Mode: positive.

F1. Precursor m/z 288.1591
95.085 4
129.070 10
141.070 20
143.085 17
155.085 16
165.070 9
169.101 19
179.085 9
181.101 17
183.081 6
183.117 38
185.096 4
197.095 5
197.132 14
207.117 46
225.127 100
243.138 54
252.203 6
Composition C17H22NO3+; not identified further. tR 237 s.
Annotated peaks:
  m/z 243.138 C16H19O2+ loss of CH3NO
  m/z 225.127 C16H17O+ loss of CH5NO2
  m/z 207.117 C16H15+ loss of CH7NO3
  m/z 197.132 C15H17+ loss of C2H5NO3
  m/z 197.095 C14H13O+ loss of C3H9NO2
  m/z 185.096 C13H13O+
  m/z 183.117 C14H15+
  m/z 183.081 C13H11O+
  m/z 181.101 C14H13+
  m/z 179.085 C14H11+
  m/z 169.101 C13H13+
  m/z 155.085 C12H11+
  m/z 143.085 C11H11+
  m/z 141.070 C11H9+
  m/z 129.070 C10H9+
  m/z 95.085 C7H11+

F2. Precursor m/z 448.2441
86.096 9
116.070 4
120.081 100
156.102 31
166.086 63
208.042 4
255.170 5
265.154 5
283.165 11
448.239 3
Ion C23H34N3O6+, likely [M+H]+ of C23H33N3O6; structure open. Class: Carboxylic acids and derivatives. tR 233 s.
Annotated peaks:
  m/z 283.165 C14H23N2O4+
  m/z 265.154 C14H21N2O3+
  m/z 255.170 C13H23N2O3+
  m/z 166.086 C9H12NO2+
  m/z 156.102 C8H14NO2+
  m/z 120.081 C8H10N+
  m/z 86.096 C5H12N+

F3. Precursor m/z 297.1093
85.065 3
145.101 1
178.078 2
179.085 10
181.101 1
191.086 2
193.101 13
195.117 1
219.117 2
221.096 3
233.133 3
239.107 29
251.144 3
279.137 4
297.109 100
Composition C16H18NaO4+; not identified further. This ion alone may not settle the call. tR 234 s.
Annotated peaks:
  m/z 297.109 C16H18NaO4+ (precursor)
  m/z 239.107 C16H15O2+ loss of H3NaO2
  m/z 221.096 C16H13O+ loss of H5NaO3
  m/z 193.101 C15H13+
  m/z 191.086 C15H11+
  m/z 179.085 C14H11+
  m/z 85.065 C5H9O+

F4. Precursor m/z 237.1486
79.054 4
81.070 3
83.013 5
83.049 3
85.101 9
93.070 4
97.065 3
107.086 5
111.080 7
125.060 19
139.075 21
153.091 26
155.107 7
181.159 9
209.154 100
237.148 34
Composition C14H21O3+; not identified further. tR 247 s.
Annotated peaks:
  m/z 237.148 C14H21O3+ (precursor)
  m/z 209.154 C13H21O2+ loss of CO
  m/z 181.159 C12H21O+ loss of C2O2
  m/z 155.107 C9H15O2+ loss of C5H6O
  m/z 153.091 C9H13O2+ loss of C5H8O
  m/z 139.075 C8H11O2+ loss of C6H10O
  m/z 125.060 C7H9O2+
  m/z 111.080 C7H11O+
  m/z 107.086 C8H11+
  m/z 93.070 C7H9+
  m/z 85.101 C6H13+
  m/z 83.013 C4H3O2+
  m/z 79.054 C6H7+

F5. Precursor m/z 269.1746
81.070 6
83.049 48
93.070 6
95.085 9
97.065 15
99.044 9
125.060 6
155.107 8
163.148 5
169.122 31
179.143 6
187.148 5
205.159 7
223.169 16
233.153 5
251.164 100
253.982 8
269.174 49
Composition C15H25O4+; not identified further. tR 233 s.
Annotated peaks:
  m/z 269.174 C15H25O4+ (precursor)
  m/z 251.164 C15H23O3+ loss of H2O
  m/z 233.153 C15H21O2+ loss of 2 H2O
  m/z 223.169 C14H23O2+ loss of CH2O2
  m/z 205.159 C14H21O+ loss of CH2O2 + H2O
  m/z 187.148 C14H19+ loss of CH6O4
  m/z 179.143 C12H19O+ loss of C3H6O3
  m/z 169.122 C10H17O2+
  m/z 163.148 C12H19+
  m/z 155.107 C9H15O2+
  m/z 125.060 C7H9O2+
  m/z 99.044 C5H7O2+
  m/z 97.065 C6H9O+
  m/z 95.085 C7H11+
  m/z 93.070 C7H9+
  m/z 83.049 C5H7O+
  m/z 81.070 C6H9+

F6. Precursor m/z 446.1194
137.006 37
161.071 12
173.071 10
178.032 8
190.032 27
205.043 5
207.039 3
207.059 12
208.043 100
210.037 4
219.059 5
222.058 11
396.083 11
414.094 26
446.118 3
Ion C21H24N3O4S2+, likely [M+H]+ of C21H23N3O4S2; structure open. tR 248 s.
Annotated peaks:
  m/z 446.118 C21H24N3O4S2+ (precursor)
  m/z 414.094 C20H20N3O3S2+ loss of CH4O
  m/z 396.083 C20H18N3O2S2+ loss of CH6O2
  m/z 222.058 C11H12NO2S+
  m/z 219.059 C11H11N2OS+
  m/z 208.043 C10H10NO2S+
  m/z 207.059 C10H11N2OS+
  m/z 205.043 C10H9N2OS+
  m/z 190.032 C10H8NOS+
  m/z 178.032 C9H8NOS+
  m/z 173.071 C10H9N2O+
  m/z 161.071 C9H9N2O+
  m/z 137.006 C7H5OS+

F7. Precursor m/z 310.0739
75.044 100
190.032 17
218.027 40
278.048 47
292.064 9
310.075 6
Ion C14H16NO5S+, likely [M+H]+ of C14H15NO5S; structure open. Class: Benzothiophenes. tR 248 s.
Annotated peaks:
  m/z 310.075 C14H16NO5S+ (precursor)
  m/z 292.064 C14H14NO4S+ loss of H2O
  m/z 278.048 C13H12NO4S+ loss of CH4O
  m/z 218.027 C11H8NO2S+ loss of C3H8O3
  m/z 190.032 C10H8NOS+
  m/z 75.044 C3H7O2+

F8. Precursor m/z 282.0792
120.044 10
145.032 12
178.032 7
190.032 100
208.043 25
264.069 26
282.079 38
Tentative composition C13H16NO4S+. tR 244 s.
Annotated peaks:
  m/z 282.079 C13H16NO4S+ (precursor)
  m/z 264.069 C13H14NO3S+ loss of H2O
  m/z 208.043 C10H10NO2S+ loss of C3H6O2
  m/z 190.032 C10H8NOS+ loss of C3H8O3
  m/z 178.032 C9H8NOS+
  m/z 145.032 C6H9O2S+
  m/z 120.044 C7H6NO+

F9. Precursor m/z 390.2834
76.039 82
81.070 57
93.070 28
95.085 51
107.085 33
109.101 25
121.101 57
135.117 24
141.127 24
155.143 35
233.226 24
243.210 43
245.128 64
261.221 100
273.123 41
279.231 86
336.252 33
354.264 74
Ion C20H40NO6+, likely [M+H]+ of C20H39NO6; structure open. Class: Carboxylic acids and derivatives. tR 232 s.
Candidates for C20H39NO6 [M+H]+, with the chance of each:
  O=C(O)CNC(=O)CCCCCCCC(O)C(O)CCCCCCCCO (in silico) 0.12
  other 0.88
Annotated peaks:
  m/z 354.264 C20H36NO4+ loss of 2 H2O
  m/z 336.252 C20H34NO3+ loss of 3 H2O
  m/z 279.231 C18H31O2+
  m/z 261.221 C18H29O+
  m/z 243.210 C18H27+
  m/z 233.226 C17H29+
  m/z 155.143 C10H19O+
  m/z 141.127 C9H17O+
  m/z 135.117 C10H15+
  m/z 121.101 C9H13+
  m/z 109.101 C8H13+
  m/z 107.085 C8H11+
  m/z 95.085 C7H11+
  m/z 93.070 C7H9+
  m/z 81.070 C6H9+
  m/z 76.039 C2H6NO2+

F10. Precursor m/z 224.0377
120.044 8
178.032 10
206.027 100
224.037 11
Ion C10H10NO3S+, likely [M+H]+ of C10H9NO3S; structure open. tR 232 s.
Candidates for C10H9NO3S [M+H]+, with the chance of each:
  Dihydroaeruginoic acid, O=C(O)C1CSC(c2ccccc2O)=N1 0.13
  other 0.87
Annotated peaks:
  m/z 224.037 C10H10NO3S+ (precursor)
  m/z 206.027 C10H8NO2S+ loss of H2O
  m/z 178.032 C9H8NOS+ loss of CH2O2
  m/z 120.044 C7H6NO+

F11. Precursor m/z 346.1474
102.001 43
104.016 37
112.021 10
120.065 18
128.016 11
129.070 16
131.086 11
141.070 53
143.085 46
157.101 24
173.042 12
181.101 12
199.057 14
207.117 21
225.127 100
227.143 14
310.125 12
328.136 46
Ion C19H24NO3S+, likely [M+H]+ of C19H23NO3S; structure open. tR 240 s.
Annotated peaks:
  m/z 328.136 C19H22NO2S+ loss of H2O
  m/z 310.125 C19H20NOS+ loss of 2 H2O
  m/z 227.143 C16H19O+
  m/z 225.127 C16H17O+
  m/z 207.117 C16H15+
  m/z 199.057 C13H11S+
  m/z 181.101 C14H13+
  m/z 173.042 C11H9S+
  m/z 157.101 C12H13+
  m/z 143.085 C11H11+
  m/z 141.070 C11H9+
  m/z 131.086 C10H11+
  m/z 129.070 C10H9+
  m/z 128.016 C5H6NOS+
  m/z 120.065 C4H10NO3+
  m/z 112.021 C5H6NS+
  m/z 104.016 C3H6NOS+
  m/z 102.001 C3H4NOS+

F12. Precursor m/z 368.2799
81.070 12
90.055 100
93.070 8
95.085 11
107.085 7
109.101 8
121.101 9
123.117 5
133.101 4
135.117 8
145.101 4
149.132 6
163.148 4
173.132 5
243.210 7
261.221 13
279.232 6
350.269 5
Composition C21H38NO4+; not identified further. Class: Carboxylic acids and derivatives. tR 235 s.
Annotated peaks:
  m/z 350.269 C21H36NO3+ loss of H2O
  m/z 279.232 C18H31O2+ loss of C3H7NO2
  m/z 261.221 C18H29O+
  m/z 243.210 C18H27+
  m/z 173.132 C13H17+
  m/z 163.148 C12H19+
  m/z 149.132 C11H17+
  m/z 145.101 C11H13+
  m/z 135.117 C10H15+
  m/z 133.101 C10H13+
  m/z 123.117 C9H15+
  m/z 121.101 C9H13+
  m/z 109.101 C8H13+
  m/z 107.085 C8H11+
  m/z 95.085 C7H11+
  m/z 93.070 C7H9+
  m/z 90.055 C3H8NO2+
  m/z 81.070 C6H9+

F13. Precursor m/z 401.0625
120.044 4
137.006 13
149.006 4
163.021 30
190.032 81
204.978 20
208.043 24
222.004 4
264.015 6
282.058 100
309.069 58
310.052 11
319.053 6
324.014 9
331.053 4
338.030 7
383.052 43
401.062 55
Ion C19H17N2O4S2+, likely [M+H]+ of C19H16N2O4S2; structure open. tR 249 s.
Annotated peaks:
  m/z 401.062 C19H17N2O4S2+ (precursor)
  m/z 383.052 C19H15N2O3S2+ loss of H2O
  m/z 338.030 C18H12NO2S2+ loss of CH5NO2
  m/z 331.053 C19H11N2O2S+ loss of H6O2S
  m/z 324.014 C17H10NO2S2+ loss of C2H7NO2
  m/z 319.053 C18H11N2O2S+ loss of CH6O2S
  m/z 310.052 C17H12NO3S+ loss of C2H5NOS
  m/z 309.069 C17H13N2O2S+ loss of C2H4O2S
  m/z 282.058 C16H12NO2S+
  m/z 264.015 C12H10NO2S2+
  m/z 208.043 C10H10NO2S+
  m/z 190.032 C10H8NOS+
  m/z 163.021 C9H7OS+
  m/z 137.006 C7H5OS+
  m/z 120.044 C7H6NO+

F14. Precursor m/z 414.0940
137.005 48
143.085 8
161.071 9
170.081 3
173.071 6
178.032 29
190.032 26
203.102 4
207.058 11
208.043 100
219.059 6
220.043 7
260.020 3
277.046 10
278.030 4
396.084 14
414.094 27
Ion C20H20N3O3S2+, likely [M+H]+ of C20H19N3O3S2; structure open. tR 235 s.
Annotated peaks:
  m/z 414.094 C20H20N3O3S2+ (precursor)
  m/z 396.084 C20H18N3O2S2+ loss of H2O
  m/z 277.046 C13H13N2OS2+
  m/z 220.043 C11H10NO2S+
  m/z 219.059 C11H11N2OS+
  m/z 208.043 C10H10NO2S+
  m/z 207.058 C10H11N2OS+
  m/z 190.032 C10H8NOS+
  m/z 178.032 C9H8NOS+
  m/z 173.071 C10H9N2O+
  m/z 161.071 C9H9N2O+
  m/z 143.085 C11H11+
  m/z 137.005 C7H5OS+

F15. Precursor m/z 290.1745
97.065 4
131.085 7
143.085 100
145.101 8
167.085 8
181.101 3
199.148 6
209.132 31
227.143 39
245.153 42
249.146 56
Composition C17H24NO3+; not identified further. tR 240 s.
Annotated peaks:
  m/z 245.153 C16H21O2+ loss of CH3NO
  m/z 227.143 C16H19O+ loss of CH5NO2
  m/z 209.132 C16H17+ loss of CH7NO3
  m/z 199.148 C15H19+ loss of C2H5NO3
  m/z 145.101 C11H13+
  m/z 143.085 C11H11+
  m/z 131.085 C10H11+

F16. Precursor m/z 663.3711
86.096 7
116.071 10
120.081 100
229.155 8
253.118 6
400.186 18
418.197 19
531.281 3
Ion C32H51N6O9+, likely [M+NH4]+ of C32H47N5O9; structure open. This ion alone may not settle the call. tR 238 s.
Annotated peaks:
  m/z 418.197 C21H28N3O6+
  m/z 400.186 C21H26N3O5+
  m/z 253.118 C12H17N2O4+
  m/z 229.155 C11H21N2O3+
  m/z 120.081 C8H10N+
  m/z 116.071 C5H10NO2+
  m/z 86.096 C5H12N+

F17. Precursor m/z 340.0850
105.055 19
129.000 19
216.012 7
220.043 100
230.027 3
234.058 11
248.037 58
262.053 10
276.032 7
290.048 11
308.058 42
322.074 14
Tentative composition C15H18NO6S+. tR 249 s.
Candidates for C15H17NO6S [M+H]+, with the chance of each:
  CCOC(=O)c1c(NC(=O)CCC(=O)O)sc2c1CCCC2=O 0.11
  COC(=O)C=C(Nc1sc2c(c1C(=O)OC)CCC2)C(=O)OC 0.06
  CCOC(=O)c1c(NC(=O)C(O)CCC(=O)O)sc2c1C=CC2 (in silico) 0.04
  other 0.79
Annotated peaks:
  m/z 322.074 C15H16NO5S+ loss of H2O
  m/z 308.058 C14H14NO5S+ loss of CH4O
  m/z 290.048 C14H12NO4S+ loss of CH6O2
  m/z 276.032 C13H10NO4S+ loss of C2H8O2
  m/z 262.053 C13H12NO3S+ loss of C2H6O3
  m/z 248.037 C12H10NO3S+ loss of C3H8O3
  m/z 234.058 C12H12NO2S+
  m/z 220.043 C11H10NO2S+
  m/z 129.000 C5H5O2S+
  m/z 105.055 C4H9O3+

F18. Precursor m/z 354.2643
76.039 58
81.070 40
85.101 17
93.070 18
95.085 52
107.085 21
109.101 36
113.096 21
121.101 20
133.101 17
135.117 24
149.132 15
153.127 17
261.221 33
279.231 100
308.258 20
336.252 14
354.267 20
Composition C20H36NO4+; not identified further. Class: Carboxylic acids and derivatives. tR 240 s.
Annotated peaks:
  m/z 354.267 C20H36NO4+ (precursor)
  m/z 336.252 C20H34NO3+ loss of H2O
  m/z 308.258 C19H34NO2+ loss of CH2O2
  m/z 279.231 C18H31O2+ loss of C2H5NO2
  m/z 261.221 C18H29O+ loss of C2H7NO3
  m/z 153.127 C10H17O+
  m/z 149.132 C11H17+
  m/z 135.117 C10H15+
  m/z 133.101 C10H13+
  m/z 121.101 C9H13+
  m/z 113.096 C7H13O+
  m/z 109.101 C8H13+
  m/z 107.085 C8H11+
  m/z 95.085 C7H11+
  m/z 93.070 C7H9+
  m/z 85.101 C6H13+
  m/z 81.070 C6H9+
  m/z 76.039 C2H6NO2+

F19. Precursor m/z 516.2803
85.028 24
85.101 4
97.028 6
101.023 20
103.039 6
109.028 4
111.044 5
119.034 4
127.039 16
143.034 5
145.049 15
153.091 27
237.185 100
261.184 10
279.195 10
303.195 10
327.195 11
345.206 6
Ion C25H42NO10+, likely [M+NH4]+ of C25H38O10; structure open. tR 243 s.
Annotated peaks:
  m/z 303.195 C19H27O3+
  m/z 279.195 C17H27O3+
  m/z 261.184 C17H25O2+
  m/z 237.185 C15H25O2+
  m/z 153.091 C9H13O2+
  m/z 145.049 C6H9O4+
  m/z 143.034 C6H7O4+
  m/z 127.039 C6H7O3+
  m/z 111.044 C6H7O2+
  m/z 109.028 C6H5O2+
  m/z 103.039 C4H7O3+
  m/z 101.023 C4H5O3+
  m/z 97.028 C5H5O2+
  m/z 85.101 C6H13+
  m/z 85.028 C4H5O2+

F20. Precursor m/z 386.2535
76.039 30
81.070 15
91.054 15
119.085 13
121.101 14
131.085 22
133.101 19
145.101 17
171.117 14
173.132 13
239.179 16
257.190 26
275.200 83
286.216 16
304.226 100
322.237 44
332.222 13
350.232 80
Ion C20H36NO6+, likely [M+H]+ of C20H35NO6; structure open. Class: Carboxylic acids and derivatives. tR 232 s.
Annotated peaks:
  m/z 350.232 C20H32NO4+ loss of 2 H2O
  m/z 332.222 C20H30NO3+ loss of 3 H2O
  m/z 322.237 C19H32NO3+ loss of CH2O2 + H2O
  m/z 304.226 C19H30NO2+ loss of CH6O4
  m/z 286.216 C19H28NO+
  m/z 275.200 C18H27O2+
  m/z 257.190 C18H25O+
  m/z 239.179 C18H23+
  m/z 173.132 C13H17+
  m/z 171.117 C13H15+
  m/z 145.101 C11H13+
  m/z 133.101 C10H13+
  m/z 131.085 C10H11+
  m/z 121.101 C9H13+
  m/z 119.085 C9H11+
  m/z 91.054 C7H7+
  m/z 81.070 C6H9+
  m/z 76.039 C2H6NO2+

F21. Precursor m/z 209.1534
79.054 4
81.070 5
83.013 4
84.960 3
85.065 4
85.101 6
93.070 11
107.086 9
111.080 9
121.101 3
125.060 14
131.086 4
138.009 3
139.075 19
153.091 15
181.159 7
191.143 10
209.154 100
Composition C13H21O2+; not identified further. tR 247 s.
Annotated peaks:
  m/z 209.154 C13H21O2+ (precursor)
  m/z 191.143 C13H19O+ loss of H2O
  m/z 181.159 C12H21O+ loss of CO
  m/z 153.091 C9H13O2+ loss of C4H8
  m/z 139.075 C8H11O2+ loss of C5H10
  m/z 131.086 C10H11+ loss of C3H10O2
  m/z 125.060 C7H9O2+ loss of C6H12
  m/z 121.101 C9H13+ loss of C4H8O2
  m/z 111.080 C7H11O+ loss of C6H10O
  m/z 107.086 C8H11+
  m/z 93.070 C7H9+
  m/z 85.101 C6H13+
  m/z 85.065 C5H9O+
  m/z 83.013 C4H3O2+
  m/z 81.070 C6H9+
  m/z 79.054 C6H7+

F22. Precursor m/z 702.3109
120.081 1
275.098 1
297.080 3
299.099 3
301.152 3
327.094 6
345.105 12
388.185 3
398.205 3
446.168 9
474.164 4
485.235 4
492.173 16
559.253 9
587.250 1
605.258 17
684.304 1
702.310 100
Ion C35H45N5NaO9+, likely [M+Na]+ of C35H45N5O9; structure open. Class: Carboxylic acids and derivatives. tR 245 s.
Annotated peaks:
  m/z 702.310 C35H45N5NaO9+ (precursor)
  m/z 297.080 C9H14N4NaO6+
  m/z 120.081 C8H10N+

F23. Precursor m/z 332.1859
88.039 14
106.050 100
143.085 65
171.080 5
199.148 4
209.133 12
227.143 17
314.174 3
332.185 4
Composition C19H26NO4+; not identified further. Class: Carboxylic acids and derivatives. tR 237 s.
Annotated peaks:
  m/z 332.185 C19H26NO4+ (precursor)
  m/z 227.143 C16H19O+
  m/z 209.133 C16H17+
  m/z 171.080 C12H11O+
  m/z 143.085 C11H11+
  m/z 106.050 C3H8NO3+
  m/z 88.039 C3H6NO2+

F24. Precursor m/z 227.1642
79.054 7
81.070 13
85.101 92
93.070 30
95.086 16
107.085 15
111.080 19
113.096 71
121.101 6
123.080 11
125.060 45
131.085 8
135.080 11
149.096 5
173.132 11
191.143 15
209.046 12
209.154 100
Composition C13H23O3+; not identified further. tR 250 s.
Annotated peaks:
  m/z 209.154 C13H21O2+ loss of H2O
  m/z 191.143 C13H19O+ loss of 2 H2O
  m/z 173.132 C13H17+ loss of 3 H2O
  m/z 149.096 C10H13O+ loss of C3H10O2
  m/z 131.085 C10H11+ loss of C3H12O3
  m/z 125.060 C7H9O2+
  m/z 123.080 C8H11O+
  m/z 121.101 C9H13+
  m/z 113.096 C7H13O+
  m/z 111.080 C7H11O+
  m/z 107.085 C8H11+
  m/z 95.086 C7H11+
  m/z 93.070 C7H9+
  m/z 85.101 C6H13+
  m/z 81.070 C6H9+
  m/z 79.054 C6H7+

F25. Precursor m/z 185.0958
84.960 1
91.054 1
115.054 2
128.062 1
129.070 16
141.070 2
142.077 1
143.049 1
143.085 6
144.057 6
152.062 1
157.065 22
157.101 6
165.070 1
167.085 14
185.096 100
Composition C13H13O+; not identified further. tR 231 s.
Annotated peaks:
  m/z 185.096 C13H13O+ (precursor)
  m/z 167.085 C13H11+ loss of H2O
  m/z 157.101 C12H13+ loss of CO
  m/z 157.065 C11H9O+ loss of C2H4
  m/z 144.057 C10H8O+•
  m/z 143.085 C11H11+ loss of C2H2O
  m/z 143.049 C10H7O+ loss of C3H6
  m/z 141.070 C11H9+ loss of C2H4O
  m/z 129.070 C10H9+ loss of C3H4O
  m/z 115.054 C9H7+ loss of C4H6O
  m/z 91.054 C7H7+ loss of C6H6O

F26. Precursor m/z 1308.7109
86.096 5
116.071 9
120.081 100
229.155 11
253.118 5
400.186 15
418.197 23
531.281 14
Ion C64H98N11O18+, likely [2M+NH4]+ of C32H47N5O9; structure open. This ion alone may not settle the call. tR 238 s.
Annotated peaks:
  m/z 253.118 C12H17N2O4+
  m/z 229.155 C11H21N2O3+
  m/z 120.081 C8H10N+
  m/z 116.071 C5H10NO2+
  m/z 86.096 C5H12N+

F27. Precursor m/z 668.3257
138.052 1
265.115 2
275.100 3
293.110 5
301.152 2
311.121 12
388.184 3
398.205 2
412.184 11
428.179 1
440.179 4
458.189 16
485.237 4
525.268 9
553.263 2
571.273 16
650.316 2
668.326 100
Ion C32H47N5NaO9+, likely [M+Na]+ of C32H47N5O9; structure open. Class: Polypeptides. tR 232 s.
Annotated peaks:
  m/z 668.326 C32H47N5NaO9+ (precursor)
  m/z 650.316 C32H45N5NaO8+ loss of H2O
  m/z 571.273 C27H40N4NaO8+ loss of C5H7NO
  m/z 553.263 C27H38N4NaO7+
  m/z 525.268 C26H38N4NaO6+
  m/z 138.052 C5H9NNaO2+

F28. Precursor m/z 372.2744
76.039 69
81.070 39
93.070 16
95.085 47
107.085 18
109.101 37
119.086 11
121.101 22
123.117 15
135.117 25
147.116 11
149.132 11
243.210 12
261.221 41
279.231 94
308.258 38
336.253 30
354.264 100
Ion C20H38NO5+, likely [M+H]+ of C20H37NO5; structure open. Class: Carboxylic acids and derivatives. tR 241 s.
Annotated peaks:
  m/z 354.264 C20H36NO4+ loss of H2O
  m/z 336.253 C20H34NO3+ loss of 2 H2O
  m/z 308.258 C19H34NO2+ loss of CH2O2 + H2O
  m/z 279.231 C18H31O2+ loss of C2H7NO3
  m/z 261.221 C18H29O+
  m/z 243.210 C18H27+
  m/z 149.132 C11H17+
  m/z 147.116 C11H15+
  m/z 135.117 C10H15+
  m/z 123.117 C9H15+
  m/z 121.101 C9H13+
  m/z 119.086 C9H11+
  m/z 109.101 C8H13+
  m/z 107.085 C8H11+
  m/z 95.085 C7H11+
  m/z 93.070 C7H9+
  m/z 81.070 C6H9+
  m/z 76.039 C2H6NO2+

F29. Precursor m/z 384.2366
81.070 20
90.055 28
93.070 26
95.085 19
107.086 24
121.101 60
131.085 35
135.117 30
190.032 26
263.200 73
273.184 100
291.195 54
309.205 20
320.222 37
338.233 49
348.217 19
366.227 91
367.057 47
Composition C20H34NO6+; not identified further. tR 241 s.
Annotated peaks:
  m/z 366.227 C20H32NO5+ loss of H2O
  m/z 348.217 C20H30NO4+ loss of 2 H2O
  m/z 338.233 C19H32NO4+ loss of CH2O2
  m/z 320.222 C19H30NO3+ loss of CH2O2 + H2O
  m/z 309.205 C18H29O4+ loss of C2H5NO2
  m/z 291.195 C18H27O3+ loss of C2H7NO3
  m/z 273.184 C18H25O2+
  m/z 263.200 C17H27O2+
  m/z 135.117 C10H15+
  m/z 131.085 C10H11+
  m/z 121.101 C9H13+
  m/z 107.086 C8H11+
  m/z 95.085 C7H11+
  m/z 93.070 C7H9+
  m/z 90.055 C3H8NO2+
  m/z 81.070 C6H9+

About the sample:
Source: Pseudomonas
Mass spectrometer: Q Exactive
Preparation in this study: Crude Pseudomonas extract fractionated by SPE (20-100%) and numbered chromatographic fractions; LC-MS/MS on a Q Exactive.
Sample metadata: fraction: 3
Study: Fractions Pseudomonas
